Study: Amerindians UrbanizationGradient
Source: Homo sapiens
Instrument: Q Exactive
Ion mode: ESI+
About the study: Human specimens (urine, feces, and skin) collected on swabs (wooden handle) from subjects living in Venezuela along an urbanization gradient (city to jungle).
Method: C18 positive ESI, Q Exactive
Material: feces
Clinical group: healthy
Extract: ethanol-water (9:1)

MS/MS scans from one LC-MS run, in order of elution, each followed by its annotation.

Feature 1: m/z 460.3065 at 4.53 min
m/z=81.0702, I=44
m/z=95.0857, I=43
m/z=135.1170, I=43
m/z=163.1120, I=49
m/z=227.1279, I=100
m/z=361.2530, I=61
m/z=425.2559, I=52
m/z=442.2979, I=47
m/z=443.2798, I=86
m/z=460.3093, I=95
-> No confident match or formula.

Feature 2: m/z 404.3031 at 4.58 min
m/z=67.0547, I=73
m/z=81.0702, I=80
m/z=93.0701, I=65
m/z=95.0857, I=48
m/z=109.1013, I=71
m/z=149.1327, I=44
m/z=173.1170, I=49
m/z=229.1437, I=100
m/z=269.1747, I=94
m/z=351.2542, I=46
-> C21H42NO6+; most likely C21H38O6 as [M+NH4]+. No structure assigned.
Peaks: 67.0547 = C5H7+; 81.0702 = C6H9+; 93.0701 = C7H9+; 95.0857 = C7H11+; 109.1013 = C8H13+; 149.1327 = C11H17+; 173.1170 = C9H17O3+; 229.1437 = C12H21O4+ (loss of C9H21NO2); 351.2542 = C21H35O4+ (loss of 2 H2O + NH3)

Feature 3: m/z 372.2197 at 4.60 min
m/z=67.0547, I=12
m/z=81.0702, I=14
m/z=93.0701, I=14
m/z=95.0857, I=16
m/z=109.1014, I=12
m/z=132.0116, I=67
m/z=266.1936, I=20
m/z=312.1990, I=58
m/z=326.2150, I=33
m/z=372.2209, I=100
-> C19H34NO4S+; most likely C19H33NO4S as [M+H]+. No structure assigned.
Peaks: 67.0547 = C5H7+; 81.0702 = C6H9+; 93.0701 = C7H9+; 95.0857 = C7H11+; 109.1014 = C8H13+; 132.0116 = C4H6NO2S+; 266.1936 = C16H28NS+ (loss of C3H6O4); 312.1990 = C17H30NO2S+ (loss of C2H4O2); 326.2150 = C18H32NO2S+ (loss of CH2O2); 372.2209 = C19H34NO4S+ precursor

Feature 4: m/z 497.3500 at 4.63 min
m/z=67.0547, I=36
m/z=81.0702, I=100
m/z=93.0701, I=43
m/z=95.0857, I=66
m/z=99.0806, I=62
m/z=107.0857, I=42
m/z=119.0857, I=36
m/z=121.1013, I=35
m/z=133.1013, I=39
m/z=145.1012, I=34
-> Best formula C28H48O7 as [M+H]+; not identified further.
Peaks: 67.0547 = C5H7+; 81.0702 = C6H9+; 93.0701 = C7H9+; 95.0857 = C7H11+; 99.0806 = C6H11O+; 107.0857 = C8H11+; 119.0857 = C9H11+; 145.1012 = C11H13+

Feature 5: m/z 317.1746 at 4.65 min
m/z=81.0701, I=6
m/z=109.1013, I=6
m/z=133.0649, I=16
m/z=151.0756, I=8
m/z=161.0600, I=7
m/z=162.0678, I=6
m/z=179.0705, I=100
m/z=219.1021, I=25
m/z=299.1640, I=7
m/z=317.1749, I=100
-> Composition C19H25O4+; not identified further.
Peaks: 81.0701 = C6H9+; 109.1013 = C8H13+; 133.0649 = C9H9O+ (loss of C10H16O3); 151.0756 = C9H11O2+ (loss of C10H14O2); 161.0600 = C10H9O2+ (loss of C9H16O2); 179.0705 = C10H11O3+ (loss of C9H14O); 219.1021 = C13H15O3+ (loss of C6H10O); 299.1640 = C19H23O3+ (loss of H2O); 317.1749 = C19H25O4+ precursor

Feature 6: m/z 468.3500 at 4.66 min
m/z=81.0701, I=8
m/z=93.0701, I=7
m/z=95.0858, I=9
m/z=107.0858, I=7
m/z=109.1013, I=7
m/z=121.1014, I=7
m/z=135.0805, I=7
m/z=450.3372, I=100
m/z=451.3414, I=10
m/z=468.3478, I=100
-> Composition C30H46NO3+; not identified further.
Peaks: 81.0701 = C6H9+; 93.0701 = C7H9+; 95.0858 = C7H11+; 107.0858 = C8H11+; 109.1013 = C8H13+; 135.0805 = C9H11O+; 450.3372 = C30H44NO2+ (loss of H2O); 468.3478 = C30H46NO3+ precursor

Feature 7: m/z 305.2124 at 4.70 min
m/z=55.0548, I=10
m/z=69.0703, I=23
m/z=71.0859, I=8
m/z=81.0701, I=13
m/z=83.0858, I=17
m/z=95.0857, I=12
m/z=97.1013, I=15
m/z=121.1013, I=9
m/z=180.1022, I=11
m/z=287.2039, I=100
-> C16H33O3S+; most likely C16H32O3S as [M+H]+. No structure assigned.
Peaks: 55.0548 = C4H7+; 69.0703 = C5H9+; 71.0859 = C5H11+; 81.0701 = C6H9+; 83.0858 = C6H11+; 95.0857 = C7H11+; 97.1013 = C7H13+; 287.2039 = C16H31O2S+ (loss of H2O)

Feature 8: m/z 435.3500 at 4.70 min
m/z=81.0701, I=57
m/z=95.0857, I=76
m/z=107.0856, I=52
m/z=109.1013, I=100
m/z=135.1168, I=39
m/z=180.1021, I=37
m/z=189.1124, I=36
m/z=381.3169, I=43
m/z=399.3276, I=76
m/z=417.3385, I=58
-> Composition C27H47O4+; not identified further. Class: Steroids and steroid derivatives.
Peaks: 81.0701 = C6H9+; 95.0857 = C7H11+; 107.0856 = C8H11+; 109.1013 = C8H13+; 135.1168 = C10H15+; 189.1124 = C9H17O4+; 381.3169 = C27H41O+ (loss of 3 H2O); 399.3276 = C27H43O2+ (loss of 2 H2O); 417.3385 = C27H45O3+ (loss of H2O)

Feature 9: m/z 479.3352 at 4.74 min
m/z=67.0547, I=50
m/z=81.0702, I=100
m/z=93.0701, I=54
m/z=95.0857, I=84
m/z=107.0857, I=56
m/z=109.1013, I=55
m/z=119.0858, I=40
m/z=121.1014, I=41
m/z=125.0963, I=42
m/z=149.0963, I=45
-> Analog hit: Ergosta-7,24(28)-dien-6-one, 2,3,14,20,22-pentahydroxy-, (2beta,3beta,5beta,22R)- | C=C(CC(O)C(C)(O)C1CCC2(O)C3=CC(=O)C4CC(O)C(O)CC4(C)C3CCC12C)C(C)C | [M+H]+ | delta +2.0157 | +H2. That gives C28H46O6 ([M+H]+). Treat the relationship as a lead only.
Peaks: 67.0547 = C5H7+; 81.0702 = C6H9+; 93.0701 = C7H9+; 95.0857 = C7H11+; 107.0857 = C8H11+; 109.1013 = C8H13+; 119.0858 = C9H11+; 125.0963 = C8H13O+; 149.0963 = C10H13O+

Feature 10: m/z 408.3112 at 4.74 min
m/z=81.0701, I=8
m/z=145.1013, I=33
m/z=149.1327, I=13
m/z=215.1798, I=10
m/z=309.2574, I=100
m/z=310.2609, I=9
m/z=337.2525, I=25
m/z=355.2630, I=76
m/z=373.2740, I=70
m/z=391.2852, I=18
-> Tentative: 12-Ketolithocholic acid (C24H38O4, [M+NH4]+), C1(C(C)CCC(=O)O)CCC2C3CCC4CC(O)CCC4(C)C3CC(=O)C12C, or a close isomer.
Peaks: 81.0701 = C6H9+; 145.1013 = C11H13+; 149.1327 = C11H17+; 215.1798 = C16H23+ (loss of C8H19NO4); 309.2574 = C23H33+ (loss of CH9NO4); 337.2525 = C24H33O+ (loss of H9NO3); 355.2630 = C24H35O2+ (loss of 2 H2O + NH3); 373.2740 = C24H37O3+ (loss of H2O + NH3); 391.2852 = C24H39O4+ (loss of NH3)

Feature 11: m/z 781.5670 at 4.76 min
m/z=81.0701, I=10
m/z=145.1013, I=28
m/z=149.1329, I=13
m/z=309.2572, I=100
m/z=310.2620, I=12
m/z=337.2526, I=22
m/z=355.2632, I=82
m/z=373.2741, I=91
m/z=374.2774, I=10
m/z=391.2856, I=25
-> Composition C48H77O8+; not identified further.
Peaks: 81.0701 = C6H9+; 145.1013 = C11H13+; 149.1329 = C11H17+; 309.2572 = C23H33+; 337.2526 = C24H33O+; 355.2632 = C24H35O2+; 373.2741 = C24H37O3+; 391.2856 = C24H39O4+

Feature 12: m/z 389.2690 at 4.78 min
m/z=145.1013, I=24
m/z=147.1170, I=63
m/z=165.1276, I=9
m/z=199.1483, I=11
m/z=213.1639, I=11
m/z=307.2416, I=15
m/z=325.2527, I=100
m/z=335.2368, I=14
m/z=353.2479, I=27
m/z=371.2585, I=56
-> Composition C24H37O4+; not identified further. Class: Steroids and steroid derivatives.
Peaks: 145.1013 = C11H13+; 147.1170 = C11H15+; 165.1276 = C11H17O+; 199.1483 = C15H19+ (loss of C9H18O4); 213.1639 = C16H21+ (loss of C8H16O4); 307.2416 = C23H31+ (loss of CH6O4); 325.2527 = C23H33O+ (loss of CH2O2 + H2O); 335.2368 = C24H31O+ (loss of 3 H2O); 353.2479 = C24H33O2+ (loss of 2 H2O); 371.2585 = C24H35O3+ (loss of H2O)

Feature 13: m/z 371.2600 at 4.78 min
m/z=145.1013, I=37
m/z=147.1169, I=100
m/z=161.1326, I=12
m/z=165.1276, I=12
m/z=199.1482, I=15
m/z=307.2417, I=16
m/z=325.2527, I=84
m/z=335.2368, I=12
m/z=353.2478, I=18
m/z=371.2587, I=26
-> Composition C24H35O3+; not identified further.
Peaks: 145.1013 = C11H13+; 147.1169 = C11H15+; 161.1326 = C12H17+; 165.1276 = C11H17O+; 199.1482 = C15H19+ (loss of C9H16O3); 307.2417 = C23H31+ (loss of CH2O2 + H2O); 325.2527 = C23H33O+ (loss of CH2O2); 335.2368 = C24H31O+ (loss of 2 H2O); 353.2478 = C24H33O2+ (loss of H2O); 371.2587 = C24H35O3+ precursor

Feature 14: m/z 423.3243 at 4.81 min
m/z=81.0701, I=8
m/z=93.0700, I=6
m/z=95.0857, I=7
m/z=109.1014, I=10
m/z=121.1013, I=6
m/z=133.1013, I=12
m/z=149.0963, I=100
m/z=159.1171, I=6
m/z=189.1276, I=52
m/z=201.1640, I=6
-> Composition C29H43O2+; not identified further.
Peaks: 81.0701 = C6H9+; 93.0700 = C7H9+; 95.0857 = C7H11+; 109.1014 = C8H13+; 149.0963 = C10H13O+; 159.1171 = C12H15+; 189.1276 = C13H17O+; 201.1640 = C15H21+

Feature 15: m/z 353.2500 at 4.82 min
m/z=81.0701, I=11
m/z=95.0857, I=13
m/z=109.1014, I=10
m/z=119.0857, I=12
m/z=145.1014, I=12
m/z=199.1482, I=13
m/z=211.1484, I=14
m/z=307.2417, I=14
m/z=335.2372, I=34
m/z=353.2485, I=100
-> Composition C24H33O2+; not identified further. Class: Steroids and steroid derivatives.
Peaks: 81.0701 = C6H9+; 95.0857 = C7H11+; 109.1014 = C8H13+; 119.0857 = C9H11+; 145.1014 = C11H13+; 199.1482 = C15H19+ (loss of C9H14O2); 211.1484 = C16H19+ (loss of C8H14O2); 307.2417 = C23H31+ (loss of CH2O2); 335.2372 = C24H31O+ (loss of H2O); 353.2485 = C24H33O2+ precursor

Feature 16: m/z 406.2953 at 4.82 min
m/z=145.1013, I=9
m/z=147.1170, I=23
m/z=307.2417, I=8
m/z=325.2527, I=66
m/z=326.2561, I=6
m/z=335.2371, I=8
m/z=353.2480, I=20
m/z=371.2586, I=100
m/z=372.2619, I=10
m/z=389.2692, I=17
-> Composition C24H40NO4+; not identified further.
Peaks: 145.1013 = C11H13+; 147.1170 = C11H15+; 307.2417 = C23H31+ (loss of CH9NO4); 325.2527 = C23H33O+ (loss of CH7NO3); 335.2371 = C24H31O+ (loss of H9NO3); 353.2480 = C24H33O2+ (loss of 2 H2O + NH3); 371.2586 = C24H35O3+ (loss of H2O + NH3); 389.2692 = C24H37O4+ (loss of NH3)

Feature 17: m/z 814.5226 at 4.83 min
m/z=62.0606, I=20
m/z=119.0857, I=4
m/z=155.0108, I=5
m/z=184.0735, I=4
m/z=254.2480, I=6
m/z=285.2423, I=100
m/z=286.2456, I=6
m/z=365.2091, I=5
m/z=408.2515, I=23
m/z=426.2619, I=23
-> No confident match or formula.

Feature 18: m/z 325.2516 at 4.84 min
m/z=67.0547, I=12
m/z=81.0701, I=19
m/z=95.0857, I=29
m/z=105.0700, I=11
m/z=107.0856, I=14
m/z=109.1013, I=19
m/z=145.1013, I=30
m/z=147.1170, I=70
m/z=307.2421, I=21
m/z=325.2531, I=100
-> Composition C23H33O+; not identified further. May be an in-source fragment of 12.
Peaks: 67.0547 = C5H7+; 81.0701 = C6H9+; 95.0857 = C7H11+; 105.0700 = C8H9+; 107.0856 = C8H11+; 109.1013 = C8H13+; 145.1013 = C11H13+ (loss of C12H20O); 147.1170 = C11H15+ (loss of C12H18O); 307.2421 = C23H31+ (loss of H2O); 325.2531 = C23H33O+ precursor

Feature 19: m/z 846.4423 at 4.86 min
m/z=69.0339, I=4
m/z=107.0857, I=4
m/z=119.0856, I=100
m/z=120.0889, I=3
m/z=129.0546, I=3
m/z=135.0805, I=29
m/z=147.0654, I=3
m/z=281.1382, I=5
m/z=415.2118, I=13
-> Not annotated.

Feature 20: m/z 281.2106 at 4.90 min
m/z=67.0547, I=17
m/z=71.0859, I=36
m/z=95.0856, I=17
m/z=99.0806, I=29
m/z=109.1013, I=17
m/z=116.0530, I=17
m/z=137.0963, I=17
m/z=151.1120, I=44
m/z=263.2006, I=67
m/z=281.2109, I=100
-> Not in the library, but it fragments like FA 18:3;O offset by -14.0157 = -CH2. Likely C17H28O3, observed as [M+H]+. Treat the relationship as a lead only.
Peaks: 67.0547 = C5H7+; 71.0859 = C5H11+; 95.0856 = C7H11+ (loss of C10H18O3); 99.0806 = C6H11O+ (loss of C11H18O2); 109.1013 = C8H13+ (loss of C9H16O3); 137.0963 = C9H13O+ (loss of C8H16O2); 151.1120 = C10H15O+ (loss of C7H14O2); 263.2006 = C17H27O2+ (loss of H2O); 281.2109 = C17H29O3+ precursor

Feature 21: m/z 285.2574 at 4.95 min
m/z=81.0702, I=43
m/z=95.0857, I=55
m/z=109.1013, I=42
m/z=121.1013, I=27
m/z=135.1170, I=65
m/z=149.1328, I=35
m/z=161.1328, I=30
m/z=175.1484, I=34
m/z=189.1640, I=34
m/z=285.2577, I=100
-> Composition C21H33+; not identified further. Class: Steroids and steroid derivatives.
Peaks: 81.0702 = C6H9+; 95.0857 = C7H11+ (loss of C14H22); 109.1013 = C8H13+ (loss of C13H20); 135.1170 = C10H15+ (loss of C11H18); 149.1328 = C11H17+ (loss of C10H16); 161.1328 = C12H17+ (loss of C9H16); 175.1484 = C13H19+ (loss of C8H14); 189.1640 = C14H21+ (loss of C7H12); 285.2577 = C21H33+ precursor
Chance of each structure: 46% pregnanediol, CC(O)C1CCC2C3CCC4CC(O)CCC4(C)C3CCC12C as [M+H-2H2O]+; 4% 5alpha-pregnene-3beta-ol, C=CC1CCC2C3CCC4CC(O)CCC4(C)C3CCC12C as [M+H-H2O]+; 50% other

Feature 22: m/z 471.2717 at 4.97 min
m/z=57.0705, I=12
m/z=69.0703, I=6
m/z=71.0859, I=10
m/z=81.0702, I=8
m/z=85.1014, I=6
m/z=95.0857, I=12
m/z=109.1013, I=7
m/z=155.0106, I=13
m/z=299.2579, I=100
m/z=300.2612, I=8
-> [M+H]+ of LPG 15:0, C21H43O9P.
Peaks: 57.0705 = C4H9+; 69.0703 = C5H9+; 71.0859 = C5H11+; 81.0702 = C6H9+; 85.1014 = C6H13+; 95.0857 = C7H11+; 109.1013 = C8H13+; 155.0106 = C3H8O5P+; 299.2579 = C18H35O3+ (loss of C3H9O6P)

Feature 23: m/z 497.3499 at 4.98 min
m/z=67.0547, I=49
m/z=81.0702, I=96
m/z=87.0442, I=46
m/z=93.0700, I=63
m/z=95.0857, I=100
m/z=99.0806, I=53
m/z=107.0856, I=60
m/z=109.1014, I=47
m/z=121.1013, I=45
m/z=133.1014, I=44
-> Tentative composition C28H49O7+. Another ion of the same compound would help confirm this.
Peaks: 67.0547 = C5H7+; 81.0702 = C6H9+; 87.0442 = C4H7O2+; 93.0700 = C7H9+; 95.0857 = C7H11+; 99.0806 = C6H11O+; 107.0856 = C8H11+; 109.1014 = C8H13+

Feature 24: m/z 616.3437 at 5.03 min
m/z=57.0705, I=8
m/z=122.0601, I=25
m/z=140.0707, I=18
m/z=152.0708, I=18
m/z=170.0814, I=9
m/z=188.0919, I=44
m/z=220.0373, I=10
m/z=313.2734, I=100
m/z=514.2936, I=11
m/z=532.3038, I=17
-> C27H55NO12P+; most likely C27H54NO12P as [M+H]+. No structure assigned.
Peaks: 57.0705 = C4H9+; 122.0601 = C7H8NO+; 140.0707 = C7H10NO2+; 152.0708 = C8H10NO2+; 170.0814 = C8H12NO3+; 188.0919 = C8H14NO4+; 220.0373 = C7H11NO5P+; 313.2734 = C19H37O3+; 514.2936 = C26H45NO7P+ (loss of CH10O5); 532.3038 = C26H47NO8P+ (loss of CH8O4)
Chance of each structure for C27H54NO12P [M+H]+: 24% CCCCCCCCCCCCCCCC(=O)OCC(O)COP(=O)(O)OCCNCC1(O)OCC(O)C(O)C1O; 9% CCCCCCCCCCCCCCCC(=O)OC(CO)COP(=O)(O)OCCNCC1(O)OCC(O)C(O)C1O; 67% other

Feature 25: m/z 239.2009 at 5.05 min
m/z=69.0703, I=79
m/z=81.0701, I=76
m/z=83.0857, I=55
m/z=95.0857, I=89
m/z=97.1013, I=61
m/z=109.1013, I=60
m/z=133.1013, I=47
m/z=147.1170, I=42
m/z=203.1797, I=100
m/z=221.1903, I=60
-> Level 3: related to the [M+H-H2O]+ ion of 16-hydroxypalmitic acid, O=C(O)CCCCCCCCCCCCCCCO, with -CH4 (-16.0313 Da). That gives C15H27O2+. The scaffold is a hypothesis.
Peaks: 69.0703 = C5H9+ (loss of C10H18O2); 81.0701 = C6H9+ (loss of C9H18O2); 83.0857 = C6H11+ (loss of C9H16O2); 95.0857 = C7H11+ (loss of C8H16O2); 97.1013 = C7H13+ (loss of C8H14O2); 109.1013 = C8H13+ (loss of C7H14O2); 203.1797 = C15H23+ (loss of 2 H2O); 221.1903 = C15H25O+ (loss of H2O)

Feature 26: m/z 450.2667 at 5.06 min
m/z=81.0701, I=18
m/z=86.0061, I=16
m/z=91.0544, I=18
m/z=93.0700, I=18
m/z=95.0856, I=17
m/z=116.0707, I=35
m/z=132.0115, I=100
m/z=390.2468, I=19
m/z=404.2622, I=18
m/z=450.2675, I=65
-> The ion is best explained as C25H40NO4S+.
Peaks: 81.0701 = C6H9+; 86.0061 = C3H4NS+; 91.0544 = C7H7+; 93.0700 = C7H9+; 95.0856 = C7H11+; 116.0707 = C5H10NO2+; 132.0115 = C4H6NO2S+; 390.2468 = C23H36NO2S+ (loss of C2H4O2); 404.2622 = C24H38NO2S+ (loss of CH2O2); 450.2675 = C25H40NO4S+ precursor

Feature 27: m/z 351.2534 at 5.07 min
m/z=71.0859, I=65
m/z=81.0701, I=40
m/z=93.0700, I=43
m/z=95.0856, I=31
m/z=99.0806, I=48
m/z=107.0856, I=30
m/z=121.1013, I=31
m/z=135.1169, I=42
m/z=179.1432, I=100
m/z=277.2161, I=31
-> Composition C21H35O4+; not identified further.
Peaks: 71.0859 = C5H11+; 81.0701 = C6H9+; 93.0700 = C7H9+; 95.0856 = C7H11+; 99.0806 = C6H11O+; 107.0856 = C8H11+; 135.1169 = C10H15+; 179.1432 = C12H19O+ (loss of C9H16O3); 277.2161 = C18H29O2+ (loss of C3H6O2)

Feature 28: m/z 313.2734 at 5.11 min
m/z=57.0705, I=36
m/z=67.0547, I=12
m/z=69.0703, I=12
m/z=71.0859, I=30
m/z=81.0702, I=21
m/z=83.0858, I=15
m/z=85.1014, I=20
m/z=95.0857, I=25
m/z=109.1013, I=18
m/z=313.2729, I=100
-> Composition C19H37O3+; not identified further.
Peaks: 57.0705 = C4H9+; 67.0547 = C5H7+; 69.0703 = C5H9+; 71.0859 = C5H11+; 81.0702 = C6H9+; 83.0858 = C6H11+; 85.1014 = C6H13+; 95.0857 = C7H11+; 109.1013 = C8H13+; 313.2729 = C19H37O3+ precursor

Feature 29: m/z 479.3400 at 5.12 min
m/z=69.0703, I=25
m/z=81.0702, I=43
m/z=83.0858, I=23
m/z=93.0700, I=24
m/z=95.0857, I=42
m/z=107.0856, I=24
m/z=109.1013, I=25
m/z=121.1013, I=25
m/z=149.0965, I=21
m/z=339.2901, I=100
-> Composition C28H47O6+; not identified further.
Peaks: 69.0703 = C5H9+; 81.0702 = C6H9+; 83.0858 = C6H11+; 93.0700 = C7H9+; 95.0857 = C7H11+; 107.0856 = C8H11+; 109.1013 = C8H13+; 149.0965 = C10H13O+; 339.2901 = C21H39O3+ (loss of C7H8O3)

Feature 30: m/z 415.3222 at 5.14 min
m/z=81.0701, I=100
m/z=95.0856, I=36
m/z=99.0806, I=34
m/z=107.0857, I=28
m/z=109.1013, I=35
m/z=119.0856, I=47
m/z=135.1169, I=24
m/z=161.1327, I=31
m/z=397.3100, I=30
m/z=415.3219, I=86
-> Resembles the [M+H-H2O]+ spectrum of cholestan-6-oxo-3,5-diol (LMST01010126) (CC(C)CCCC(C)C1CCC2C3CC(=O)C4(O)CC(O)CCC4(C)C3CCC12C, m/z 401.3414); the precursor differs by +O -H2. That gives C27H43O3+. The scaffold is a hypothesis.
Peaks: 81.0701 = C6H9+; 95.0856 = C7H11+; 107.0857 = C8H11+; 109.1013 = C8H13+; 119.0856 = C9H11+; 135.1169 = C10H15+; 161.1327 = C12H17+; 397.3100 = C27H41O2+ (loss of H2O); 415.3219 = C27H43O3+ precursor

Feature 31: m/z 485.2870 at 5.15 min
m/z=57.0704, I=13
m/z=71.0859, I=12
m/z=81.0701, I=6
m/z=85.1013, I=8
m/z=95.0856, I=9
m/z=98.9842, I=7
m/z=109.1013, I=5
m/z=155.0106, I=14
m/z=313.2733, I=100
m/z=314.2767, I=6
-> Level 3: C22H45O9P | [M+H]+ | LPG 16:0 or isomer.
Peaks: 109.1013 = C8H13+; 155.0106 = C3H8O5P+; 313.2733 = C19H37O3+ (loss of C3H9O6P)

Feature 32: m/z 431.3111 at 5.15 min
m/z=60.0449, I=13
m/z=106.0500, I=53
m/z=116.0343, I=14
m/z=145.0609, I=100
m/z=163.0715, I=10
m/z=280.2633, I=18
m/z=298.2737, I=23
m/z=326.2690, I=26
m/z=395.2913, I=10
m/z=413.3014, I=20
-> C22H43N2O6+; most likely C22H42N2O6 as [M+H]+. No structure assigned.
Peaks: 60.0449 = C2H6NO+; 106.0500 = C3H8NO3+; 116.0343 = C4H6NO3+; 145.0609 = C5H9N2O3+; 163.0715 = C5H11N2O4+; 280.2633 = C18H34NO+ (loss of C4H9NO5); 298.2737 = C18H36NO2+ (loss of C4H7NO4); 326.2690 = C19H36NO3+ (loss of C3H7NO3); 395.2913 = C22H39N2O4+ (loss of 2 H2O); 413.3014 = C22H41N2O5+ (loss of H2O)
Chance of each structure for C22H42N2O6 [M+H]+: 30% N-3-hydroxy-13-methyl-hexadecanoyl glycyl-serine, CC(C)CCCCCCCCCCCC(O)CC(=O)NCC(=O)NC(CO)C(=O)O; 3% CCCCCCCCCCCCCCC(O)CC(=O)NCC(=O)NC(CO)C(=O)O (in silico); 3% CCCC(C)CCCCCCCCCC(O)CC(=O)NCC(=O)NC(CO)C(=O)O; 64% other

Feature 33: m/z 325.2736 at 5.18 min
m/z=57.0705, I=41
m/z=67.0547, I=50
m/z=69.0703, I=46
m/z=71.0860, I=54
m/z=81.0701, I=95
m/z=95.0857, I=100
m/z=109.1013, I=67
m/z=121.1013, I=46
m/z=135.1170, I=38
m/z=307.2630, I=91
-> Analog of FA 18:1; mass difference +42.0106, +C2H2O. Formula C20H36O3, [M+H]+. Treat the relationship as a lead only.
Peaks: 57.0705 = C4H9+; 67.0547 = C5H7+; 69.0703 = C5H9+; 71.0860 = C5H11+; 81.0701 = C6H9+; 95.0857 = C7H11+; 109.1013 = C8H13+; 135.1170 = C10H15+ (loss of C10H22O3); 307.2630 = C20H35O2+ (loss of H2O)

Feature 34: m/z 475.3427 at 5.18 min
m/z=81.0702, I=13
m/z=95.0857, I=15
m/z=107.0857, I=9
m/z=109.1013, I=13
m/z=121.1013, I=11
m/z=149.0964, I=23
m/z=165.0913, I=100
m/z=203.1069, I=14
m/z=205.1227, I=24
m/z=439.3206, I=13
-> Composition C29H47O5+; not identified further.
Peaks: 81.0702 = C6H9+; 95.0857 = C7H11+; 107.0857 = C8H11+; 109.1013 = C8H13+; 149.0964 = C10H13O+; 165.0913 = C10H13O2+; 203.1069 = C13H15O2+; 205.1227 = C13H17O2+; 439.3206 = C29H43O3+ (loss of 2 H2O)

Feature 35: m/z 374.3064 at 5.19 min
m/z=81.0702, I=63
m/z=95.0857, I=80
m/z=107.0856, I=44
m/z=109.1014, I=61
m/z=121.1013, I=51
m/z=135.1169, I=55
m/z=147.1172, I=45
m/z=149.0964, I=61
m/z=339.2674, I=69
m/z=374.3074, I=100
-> Composition C24H40NO2+; not identified further.
Peaks: 81.0702 = C6H9+; 95.0857 = C7H11+; 107.0856 = C8H11+; 109.1014 = C8H13+; 135.1169 = C10H15+; 147.1172 = C11H15+; 149.0964 = C10H13O+; 339.2674 = C24H35O+ (loss of H2O + NH3); 374.3074 = C24H40NO2+ precursor

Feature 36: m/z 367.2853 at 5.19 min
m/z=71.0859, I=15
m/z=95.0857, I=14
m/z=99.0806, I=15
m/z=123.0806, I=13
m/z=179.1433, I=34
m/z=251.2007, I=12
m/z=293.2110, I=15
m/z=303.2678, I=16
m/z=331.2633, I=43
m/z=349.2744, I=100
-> Level 3: related to FA 18:2;O, with +C4H6O (+70.0419 Da). Likely C22H38O4, observed as [M+H]+. The formula is firmer than the structure.
Peaks: 95.0857 = C7H11+; 99.0806 = C6H11O+; 179.1433 = C12H19O+ (loss of C10H20O3); 251.2007 = C16H27O2+ (loss of C6H12O2); 293.2110 = C18H29O3+ (loss of C4H10O); 303.2678 = C21H35O+ (loss of CH2O2 + H2O); 331.2633 = C22H35O2+ (loss of 2 H2O); 349.2744 = C22H37O3+ (loss of H2O)

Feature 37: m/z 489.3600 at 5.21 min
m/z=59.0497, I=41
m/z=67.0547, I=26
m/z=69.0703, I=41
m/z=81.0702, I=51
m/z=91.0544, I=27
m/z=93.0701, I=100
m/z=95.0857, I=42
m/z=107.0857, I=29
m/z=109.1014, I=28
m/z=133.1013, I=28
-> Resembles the [M+H-H2O]+ spectrum of alisol A 24-acetate (CC(=O)OC(C(O)CC(C)C1=C2CC(O)C3C4(C)CCC(=O)C(C)(C)C4CCC3(C)C2(C)CC1)C(C)(C)O, m/z 515.3731); the precursor differs by -C2H2. That gives C30H49O5+. Treat the relationship as a lead only.
Peaks: 59.0497 = C3H7O+; 67.0547 = C5H7+; 69.0703 = C5H9+; 81.0702 = C6H9+; 91.0544 = C7H7+; 93.0701 = C7H9+; 95.0857 = C7H11+; 107.0857 = C8H11+; 109.1014 = C8H13+

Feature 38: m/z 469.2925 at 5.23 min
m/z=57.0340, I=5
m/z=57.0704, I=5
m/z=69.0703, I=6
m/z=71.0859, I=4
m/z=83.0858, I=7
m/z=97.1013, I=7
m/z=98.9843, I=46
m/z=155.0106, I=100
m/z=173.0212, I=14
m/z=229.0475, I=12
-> [M+H]+ of LPG O-16:1, C22H45O8P.
Peaks: 57.0340 = C3H5O+; 57.0704 = C4H9+; 69.0703 = C5H9+; 71.0859 = C5H11+; 83.0858 = C6H11+; 97.1013 = C7H13+; 98.9843 = H4O4P+; 155.0106 = C3H8O5P+; 173.0212 = C3H10O6P+; 229.0475 = C6H14O7P+
